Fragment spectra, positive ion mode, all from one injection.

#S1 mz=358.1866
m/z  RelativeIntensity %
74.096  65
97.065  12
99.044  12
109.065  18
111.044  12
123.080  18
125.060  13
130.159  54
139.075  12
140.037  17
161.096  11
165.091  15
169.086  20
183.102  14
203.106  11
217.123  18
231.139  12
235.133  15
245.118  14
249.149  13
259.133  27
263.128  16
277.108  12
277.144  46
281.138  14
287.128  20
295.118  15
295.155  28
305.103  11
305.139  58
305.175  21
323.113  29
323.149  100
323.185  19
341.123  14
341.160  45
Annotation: Ion formula C17H28NO7+; adduct and structure open. Estimated probability 1.00. It comes off at 4.3 min.
Peaks: m/z 97.065 C6H9O+ | m/z 99.044 C5H7O2+ | m/z 109.065 C7H9O+ | m/z 111.044 C6H7O2+ | m/z 123.080 C8H11O+ | m/z 125.060 C7H9O2+ | m/z 139.075 C8H11O2+ | m/z 161.096 C11H13O+ | m/z 165.091 C10H13O2+ | m/z 169.086 C9H13O3+ | m/z 183.102 C10H15O3+ | m/z 217.123 C14H17O2+ | m/z 231.139 C15H19O2+ | m/z 235.133 C14H19O3+ | m/z 245.118 C15H17O3+ | m/z 249.149 C15H21O3+ | m/z 259.133 C16H19O3+ (CH9NO4 lost) | m/z 263.128 C15H19O4+ (C2H9NO3 lost) | m/z 277.108 C15H17O5+ (C2H11NO2 lost) | m/z 277.144 C16H21O4+ (CH7NO3 lost) | m/z 281.138 C15H21O5+ (C2H7NO2 lost) | m/z 287.128 C17H19O4+ (H9NO3 lost) | m/z 295.118 C15H19O6+ (C2H9NO lost) | m/z 295.155 C16H23O5+ (CH5NO2 lost) | m/z 305.139 C17H21O5+ (2 H2O + NH3 lost) | m/z 323.149 C17H23O6+ (H2O + NH3 lost) | m/z 341.160 C17H25O7+ (NH3 lost)

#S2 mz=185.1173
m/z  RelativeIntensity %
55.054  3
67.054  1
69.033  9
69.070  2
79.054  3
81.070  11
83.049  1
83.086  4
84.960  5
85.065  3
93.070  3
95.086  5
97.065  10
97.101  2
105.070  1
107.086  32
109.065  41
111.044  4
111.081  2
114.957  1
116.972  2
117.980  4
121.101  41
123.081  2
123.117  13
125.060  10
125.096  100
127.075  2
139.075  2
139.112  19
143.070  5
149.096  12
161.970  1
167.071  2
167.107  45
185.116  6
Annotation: Ion C10H17O3+, likely [M+H]+ of C10H16O3; structure open. Estimated probability 0.87. It comes off at 4.1 min.
Peaks: m/z 69.033 C4H5O+ | m/z 81.070 C6H9+ | m/z 95.086 C7H11+ (C3H6O3 lost) | m/z 97.065 C6H9O+ (C4H8O2 lost) | m/z 107.086 C8H11+ (C2H6O3 lost) | m/z 109.065 C7H9O+ (C3H8O2 lost) | m/z 121.101 C9H13+ (CH2O2 + H2O lost) | m/z 123.117 C9H15+ (CH2O3 lost) | m/z 125.060 C7H9O2+ (C3H8O lost) | m/z 125.096 C8H13O+ (C2H4O2 lost) | m/z 139.112 C9H15O+ (CH2O2 lost) | m/z 143.070 C7H11O3+ (C3H6 lost) | m/z 149.096 C10H13O+ (2 H2O lost) | m/z 167.107 C10H15O2+ (H2O lost) | m/z 185.116 C10H17O3+ precursor
Ranked candidates for C10H16O3 [M+H]+: 3-isopropenyl-6-oxoheptanoic acid, C=C(C)C(CCC(C)=O)CC(=O)O (0.14) | not listed (0.86)

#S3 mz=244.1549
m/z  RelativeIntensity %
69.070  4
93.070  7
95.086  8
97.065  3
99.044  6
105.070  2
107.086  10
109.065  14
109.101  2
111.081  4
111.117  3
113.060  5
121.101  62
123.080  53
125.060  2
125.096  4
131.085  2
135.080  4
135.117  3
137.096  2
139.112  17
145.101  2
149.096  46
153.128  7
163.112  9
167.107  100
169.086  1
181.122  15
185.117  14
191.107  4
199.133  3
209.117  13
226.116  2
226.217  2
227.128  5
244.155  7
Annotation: Ion formula C12H22NO4+; adduct and structure open. Estimated probability 1.00. It comes off at 4.3 min.
Peaks: m/z 69.070 C5H9+ | m/z 93.070 C7H9+ | m/z 95.086 C7H11+ | m/z 99.044 C5H7O2+ | m/z 107.086 C8H11+ | m/z 109.065 C7H9O+ | m/z 111.081 C7H11O+ | m/z 113.060 C6H9O2+ | m/z 121.101 C9H13+ | m/z 123.080 C8H11O+ | m/z 125.096 C8H13O+ | m/z 135.080 C9H11O+ | m/z 139.112 C9H15O+ | m/z 149.096 C10H13O+ (C2H9NO3 lost) | m/z 153.128 C10H17O+ (C2H5NO3 lost) | m/z 163.112 C11H15O+ (CH7NO3 lost) | m/z 167.107 C10H15O2+ (C2H7NO2 lost) | m/z 181.122 C11H17O2+ (CH5NO2 lost) | m/z 185.117 C10H17O3+ (C2H5NO lost) | m/z 191.107 C12H15O2+ (2 H2O + NH3 lost) | m/z 209.117 C12H17O3+ (H2O + NH3 lost) | m/z 227.128 C12H19O4+ (NH3 lost) | m/z 244.155 C12H22NO4+ precursor

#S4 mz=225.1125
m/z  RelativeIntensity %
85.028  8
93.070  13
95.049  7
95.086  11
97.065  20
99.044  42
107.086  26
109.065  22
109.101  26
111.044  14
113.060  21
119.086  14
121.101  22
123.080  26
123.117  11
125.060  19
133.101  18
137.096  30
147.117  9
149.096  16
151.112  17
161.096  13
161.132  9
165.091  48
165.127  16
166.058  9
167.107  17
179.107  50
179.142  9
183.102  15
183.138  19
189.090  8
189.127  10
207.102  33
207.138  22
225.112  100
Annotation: Ion formula C12H17O4+; adduct and structure open. Estimated probability 1.00. It comes off at 4.3 min.
Peaks: m/z 85.028 C4H5O2+ | m/z 93.070 C7H9+ | m/z 95.049 C6H7O+ | m/z 95.086 C7H11+ | m/z 97.065 C6H9O+ | m/z 99.044 C5H7O2+ | m/z 107.086 C8H11+ | m/z 109.065 C7H9O+ | m/z 109.101 C8H13+ | m/z 111.044 C6H7O2+ | m/z 113.060 C6H9O2+ | m/z 119.086 C9H11+ | m/z 121.101 C9H13+ | m/z 123.080 C8H11O+ | m/z 123.117 C9H15+ | m/z 125.060 C7H9O2+ | m/z 133.101 C10H13+ (C2H4O4 lost) | m/z 137.096 C9H13O+ (C3H4O3 lost) | m/z 147.117 C11H15+ (CH2O4 lost) | m/z 149.096 C10H13O+ (C2H4O3 lost) | m/z 151.112 C10H15O+ (C2H2O3 lost) | m/z 161.096 C11H13O+ (CH2O2 + H2O lost) | m/z 165.091 C10H13O2+ (C2H4O2 lost) | m/z 167.107 C10H15O2+ (C2H2O2 lost) | m/z 179.107 C11H15O2+ (CH2O2 lost) | m/z 183.102 C10H15O3+ (C2H2O lost) | m/z 189.090 C12H13O2+ (2 H2O lost) | m/z 207.102 C12H15O3+ (H2O lost) | m/z 225.112 C12H17O4+ precursor

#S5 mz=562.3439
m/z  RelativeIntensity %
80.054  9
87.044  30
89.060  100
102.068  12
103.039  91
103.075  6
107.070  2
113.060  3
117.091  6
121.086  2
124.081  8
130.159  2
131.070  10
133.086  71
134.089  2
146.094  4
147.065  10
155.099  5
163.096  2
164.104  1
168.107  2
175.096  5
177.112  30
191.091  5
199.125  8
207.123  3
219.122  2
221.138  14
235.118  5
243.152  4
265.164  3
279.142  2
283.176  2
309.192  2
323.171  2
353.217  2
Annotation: Ion C24H52NO13+, likely [M+NH4]+ of C24H48O13; structure open. Class: Carboxylic acids and derivatives. Estimated probability 0.98. It comes off at 4.2 min.
Peaks: m/z 87.044 C4H7O2+ | m/z 89.060 C4H9O2+ | m/z 103.039 C4H7O3+ | m/z 103.075 C5H11O2+ | m/z 117.091 C6H13O2+ | m/z 131.070 C6H11O3+ | m/z 133.086 C6H13O3+ | m/z 147.065 C6H11O4+ | m/z 175.096 C8H15O4+ | m/z 177.112 C8H17O4+ | m/z 191.091 C8H15O5+ | m/z 221.138 C10H21O5+ | m/z 235.118 C10H19O6+
Ranked candidates for C24H48O13 [M+NH4]+: CCOC(=O)COCCOCCOCCOCCOCCOCCOCCOCCOCCOCCO (in silico) (0.19) | COC(=O)CCOCCOCCOCCOCCOCCOCCOCCOCCOCCOCCO (0.03) | not listed (0.78)

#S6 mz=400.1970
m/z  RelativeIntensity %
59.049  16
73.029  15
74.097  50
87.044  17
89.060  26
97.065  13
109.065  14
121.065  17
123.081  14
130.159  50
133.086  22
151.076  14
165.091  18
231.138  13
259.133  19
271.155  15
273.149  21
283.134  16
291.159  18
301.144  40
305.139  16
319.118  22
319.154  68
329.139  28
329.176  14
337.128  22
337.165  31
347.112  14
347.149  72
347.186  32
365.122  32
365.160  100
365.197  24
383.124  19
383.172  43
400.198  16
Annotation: Ion formula C19H30NO8+; adduct and structure open. Estimated probability 1.00. It comes off at 4.2 min.
Peaks: m/z 59.049 C3H7O+ | m/z 73.029 C3H5O2+ | m/z 87.044 C4H7O2+ | m/z 89.060 C4H9O2+ | m/z 97.065 C6H9O+ | m/z 109.065 C7H9O+ | m/z 121.065 C8H9O+ | m/z 123.081 C8H11O+ | m/z 133.086 C6H13O3+ | m/z 151.076 C9H11O2+ | m/z 165.091 C10H13O2+ | m/z 231.138 C15H19O2+ | m/z 259.133 C16H19O3+ | m/z 271.155 C14H23O5+ | m/z 273.149 C17H21O3+ | m/z 283.134 C18H19O3+ | m/z 291.159 C17H23O4+ | m/z 301.144 C18H21O4+ (CH9NO4 lost) | m/z 305.139 C17H21O5+ (C2H9NO3 lost) | m/z 319.118 C17H19O6+ (C2H11NO2 lost) | m/z 319.154 C18H23O5+ (CH7NO3 lost) | m/z 329.139 C19H21O5+ (H9NO3 lost) | m/z 337.128 C17H21O7+ (C2H9NO lost) | m/z 337.165 C18H25O6+ (CH5NO2 lost) | m/z 347.149 C19H23O6+ (2 H2O + NH3 lost) | m/z 365.160 C19H25O7+ (H2O + NH3 lost) | m/z 383.172 C19H27O8+ (NH3 lost) | m/z 400.198 C19H30NO8+ precursor

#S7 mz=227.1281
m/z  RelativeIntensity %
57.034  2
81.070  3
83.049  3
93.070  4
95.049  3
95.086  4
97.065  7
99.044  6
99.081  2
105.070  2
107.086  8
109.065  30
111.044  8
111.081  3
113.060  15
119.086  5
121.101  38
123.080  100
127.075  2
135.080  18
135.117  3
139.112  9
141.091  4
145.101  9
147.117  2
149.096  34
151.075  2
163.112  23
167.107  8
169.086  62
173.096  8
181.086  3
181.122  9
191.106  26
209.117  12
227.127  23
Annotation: Ion formula C12H19O4+; adduct and structure open. Estimated probability 1.00. It comes off at 4.2 min.
Peaks: m/z 95.086 C7H11+ | m/z 97.065 C6H9O+ | m/z 99.044 C5H7O2+ | m/z 107.086 C8H11+ | m/z 109.065 C7H9O+ | m/z 111.044 C6H7O2+ | m/z 113.060 C6H9O2+ | m/z 119.086 C9H11+ | m/z 121.101 C9H13+ | m/z 123.080 C8H11O+ | m/z 135.080 C9H11O+ (C3H8O3 lost) | m/z 139.112 C9H15O+ (C3H4O3 lost) | m/z 141.091 C8H13O2+ (C4H6O2 lost) | m/z 145.101 C11H13+ (CH6O4 lost) | m/z 149.096 C10H13O+ (C2H6O3 lost) | m/z 163.112 C11H15O+ (CH2O2 + H2O lost) | m/z 167.107 C10H15O2+ (C2H4O2 lost) | m/z 169.086 C9H13O3+ (C3H6O lost) | m/z 173.096 C12H13O+ (3 H2O lost) | m/z 181.122 C11H17O2+ (CH2O2 lost) | m/z 191.106 C12H15O2+ (2 H2O lost) | m/z 209.117 C12H17O3+ (H2O lost) | m/z 227.127 C12H19O4+ precursor

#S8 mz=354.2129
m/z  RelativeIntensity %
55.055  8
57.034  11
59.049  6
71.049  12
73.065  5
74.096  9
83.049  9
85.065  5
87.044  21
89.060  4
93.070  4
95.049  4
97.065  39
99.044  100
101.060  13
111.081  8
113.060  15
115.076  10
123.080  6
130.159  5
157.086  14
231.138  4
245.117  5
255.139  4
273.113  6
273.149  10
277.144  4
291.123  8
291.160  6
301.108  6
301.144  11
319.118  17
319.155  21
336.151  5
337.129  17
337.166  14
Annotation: Ion C15H32NO8+, likely [M+NH4]+ of C15H28O8; structure open. Estimated probability 0.95. It comes off at 4.2 min.
Peaks: m/z 55.055 C4H7+ | m/z 57.034 C3H5O+ | m/z 59.049 C3H7O+ | m/z 71.049 C4H7O+ | m/z 73.065 C4H9O+ | m/z 83.049 C5H7O+ | m/z 85.065 C5H9O+ | m/z 87.044 C4H7O2+ | m/z 89.060 C4H9O2+ | m/z 93.070 C7H9+ | m/z 95.049 C6H7O+ | m/z 97.065 C6H9O+ | m/z 99.044 C5H7O2+ | m/z 101.060 C5H9O2+ | m/z 111.081 C7H11O+ | m/z 113.060 C6H9O2+ | m/z 115.076 C6H11O2+ | m/z 123.080 C8H11O+ | m/z 157.086 C8H13O3+

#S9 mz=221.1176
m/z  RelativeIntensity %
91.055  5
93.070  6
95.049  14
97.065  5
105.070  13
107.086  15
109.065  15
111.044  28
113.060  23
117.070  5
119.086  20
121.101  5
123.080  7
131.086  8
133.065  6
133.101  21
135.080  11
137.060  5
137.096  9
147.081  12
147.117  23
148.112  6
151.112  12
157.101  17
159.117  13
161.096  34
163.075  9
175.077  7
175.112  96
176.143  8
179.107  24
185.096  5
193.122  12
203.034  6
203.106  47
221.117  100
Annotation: Ion formula C13H17O3+; adduct and structure open. Estimated probability 1.00. It comes off at 4.2 min.
Peaks: m/z 91.055 C7H7+ | m/z 93.070 C7H9+ | m/z 95.049 C6H7O+ | m/z 97.065 C6H9O+ | m/z 105.070 C8H9+ | m/z 107.086 C8H11+ | m/z 109.065 C7H9O+ | m/z 111.044 C6H7O2+ | m/z 113.060 C6H9O2+ | m/z 117.070 C9H9+ | m/z 119.086 C9H11+ | m/z 121.101 C9H13+ | m/z 123.080 C8H11O+ (C5H6O2 lost) | m/z 131.086 C10H11+ (C3H6O3 lost) | m/z 133.065 C9H9O+ (C4H8O2 lost) | m/z 133.101 C10H13+ (C3H4O3 lost) | m/z 135.080 C9H11O+ (C4H6O2 lost) | m/z 137.060 C8H9O2+ (C5H8O lost) | m/z 137.096 C9H13O+ (C4H4O2 lost) | m/z 147.081 C10H11O+ (C3H6O2 lost) | m/z 147.117 C11H15+ (C2H2O3 lost) | m/z 151.112 C10H15O+ (C3H2O2 lost) | m/z 157.101 C12H13+ (CH2O2 + H2O lost) | m/z 159.117 C12H15+ (CH2O3 lost) | m/z 161.096 C11H13O+ (C2H4O2 lost) | m/z 163.075 C10H11O2+ (C3H6O lost) | m/z 175.112 C12H15O+ (CH2O2 lost) | m/z 179.107 C11H15O2+ (C2H2O lost) | m/z 185.096 C13H13O+ (2 H2O lost) | m/z 193.122 C12H17O2+ (CO lost) | m/z 203.106 C13H15O2+ (H2O lost) | m/z 221.117 C13H17O3+ precursor

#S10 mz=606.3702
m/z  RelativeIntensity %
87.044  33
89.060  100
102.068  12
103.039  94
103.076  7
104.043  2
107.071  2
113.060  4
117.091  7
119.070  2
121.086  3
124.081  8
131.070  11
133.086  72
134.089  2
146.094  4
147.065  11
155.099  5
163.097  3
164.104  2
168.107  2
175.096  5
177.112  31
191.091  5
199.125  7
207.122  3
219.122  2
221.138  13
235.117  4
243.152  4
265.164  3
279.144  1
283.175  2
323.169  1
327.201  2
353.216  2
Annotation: Ion C26H56NO14+, likely [M+NH4]+ of C26H52O14; structure open. Estimated probability 0.98. It comes off at 4.3 min.
Peaks: m/z 87.044 C4H7O2+ | m/z 89.060 C4H9O2+ | m/z 103.039 C4H7O3+ | m/z 103.076 C5H11O2+ | m/z 117.091 C6H13O2+ | m/z 131.070 C6H11O3+ | m/z 133.086 C6H13O3+ | m/z 147.065 C6H11O4+ | m/z 175.096 C8H15O4+ | m/z 177.112 C8H17O4+ | m/z 191.091 C8H15O5+ | m/z 221.138 C10H21O5+ | m/z 235.117 C10H19O6+
Ranked candidates for C26H52O14 [M+NH4]+: CCOC(=O)COCCOCCOCCOCCOCCOCCOCCOCCOCCOCCOCCO (in silico) (0.11) | COC(=O)CCOCCOCCOCCOCCOCCOCCOCCOCCOCCOCCOCCO (0.06) | not listed (0.83)

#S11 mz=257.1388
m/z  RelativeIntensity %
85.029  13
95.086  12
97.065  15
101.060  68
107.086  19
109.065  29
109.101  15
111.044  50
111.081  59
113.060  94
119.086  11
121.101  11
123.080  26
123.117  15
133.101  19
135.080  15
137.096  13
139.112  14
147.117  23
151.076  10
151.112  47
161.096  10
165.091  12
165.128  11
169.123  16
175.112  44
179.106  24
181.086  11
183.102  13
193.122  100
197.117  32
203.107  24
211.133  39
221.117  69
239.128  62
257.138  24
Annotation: Ion formula C13H21O5+; adduct and structure open. Estimated probability 0.99. It comes off at 4.2 min.
Peaks: m/z 85.029 C4H5O2+ | m/z 95.086 C7H11+ | m/z 97.065 C6H9O+ | m/z 101.060 C5H9O2+ | m/z 107.086 C8H11+ | m/z 109.065 C7H9O+ | m/z 109.101 C8H13+ | m/z 111.044 C6H7O2+ | m/z 111.081 C7H11O+ | m/z 113.060 C6H9O2+ | m/z 119.086 C9H11+ | m/z 121.101 C9H13+ | m/z 123.080 C8H11O+ | m/z 123.117 C9H15+ | m/z 133.101 C10H13+ | m/z 135.080 C9H11O+ | m/z 137.096 C9H13O+ | m/z 139.112 C9H15O+ | m/z 147.117 C11H15+ | m/z 151.076 C9H11O2+ | m/z 151.112 C10H15O+ | m/z 161.096 C11H13O+ (C2H8O4 lost) | m/z 165.091 C10H13O2+ (C3H8O3 lost) | m/z 165.128 C11H17O+ (C2H4O4 lost) | m/z 169.123 C10H17O2+ (C3H4O3 lost) | m/z 175.112 C12H15O+ (CH6O4 lost) | m/z 179.106 C11H15O2+ (C2H6O3 lost) | m/z 181.086 C10H13O3+ (C3H8O2 lost) | m/z 183.102 C10H15O3+ (C3H6O2 lost) | m/z 193.122 C12H17O2+ (CH2O2 + H2O lost) | m/z 197.117 C11H17O3+ (C2H4O2 lost) | m/z 203.107 C13H15O2+ (3 H2O lost) | m/z 211.133 C12H19O3+ (CH2O2 lost) | m/z 221.117 C13H17O3+ (2 H2O lost) | m/z 239.128 C13H19O4+ (H2O lost) | m/z 257.138 C13H21O5+ precursor

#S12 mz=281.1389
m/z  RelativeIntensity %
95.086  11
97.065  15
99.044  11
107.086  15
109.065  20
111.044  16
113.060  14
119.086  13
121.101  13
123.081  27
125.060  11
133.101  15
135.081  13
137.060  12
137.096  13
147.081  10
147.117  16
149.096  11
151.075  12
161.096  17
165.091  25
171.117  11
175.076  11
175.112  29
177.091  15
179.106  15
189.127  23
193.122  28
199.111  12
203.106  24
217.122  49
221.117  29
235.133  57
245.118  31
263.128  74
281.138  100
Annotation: Ion formula C15H21O5+; adduct and structure open. Estimated probability 1.00. It comes off at 4.2 min.
Peaks: m/z 95.086 C7H11+ | m/z 97.065 C6H9O+ | m/z 99.044 C5H7O2+ | m/z 107.086 C8H11+ | m/z 109.065 C7H9O+ | m/z 111.044 C6H7O2+ | m/z 113.060 C6H9O2+ | m/z 119.086 C9H11+ | m/z 121.101 C9H13+ | m/z 123.081 C8H11O+ | m/z 125.060 C7H9O2+ | m/z 133.101 C10H13+ | m/z 135.081 C9H11O+ | m/z 137.060 C8H9O2+ | m/z 137.096 C9H13O+ | m/z 147.081 C10H11O+ | m/z 147.117 C11H15+ | m/z 149.096 C10H13O+ | m/z 151.075 C9H11O2+ | m/z 161.096 C11H13O+ | m/z 165.091 C10H13O2+ | m/z 171.117 C13H15+ | m/z 175.076 C11H11O2+ | m/z 175.112 C12H15O+ | m/z 177.091 C11H13O2+ | m/z 179.106 C11H15O2+ | m/z 189.127 C13H17O+ (C2H4O4 lost) | m/z 193.122 C12H17O2+ (C3H4O3 lost) | m/z 199.111 C14H15O+ (CH6O4 lost) | m/z 203.106 C13H15O2+ (C2H6O3 lost) | m/z 217.122 C14H17O2+ (CH2O2 + H2O lost) | m/z 221.117 C13H17O3+ (C2H4O2 lost) | m/z 235.133 C14H19O3+ (CH2O2 lost) | m/z 245.118 C15H17O3+ (2 H2O lost) | m/z 263.128 C15H19O4+ (H2O lost) | m/z 281.138 C15H21O5+ precursor

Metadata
Study organism: Cyanobacteria
Acquired on: Q Exactive
Preparation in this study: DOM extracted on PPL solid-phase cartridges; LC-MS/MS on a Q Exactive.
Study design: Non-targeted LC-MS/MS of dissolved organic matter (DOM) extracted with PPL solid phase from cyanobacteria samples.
Extract: PPL solid phase extraction
Material: dissolved organic matter PPL extract
Dataset: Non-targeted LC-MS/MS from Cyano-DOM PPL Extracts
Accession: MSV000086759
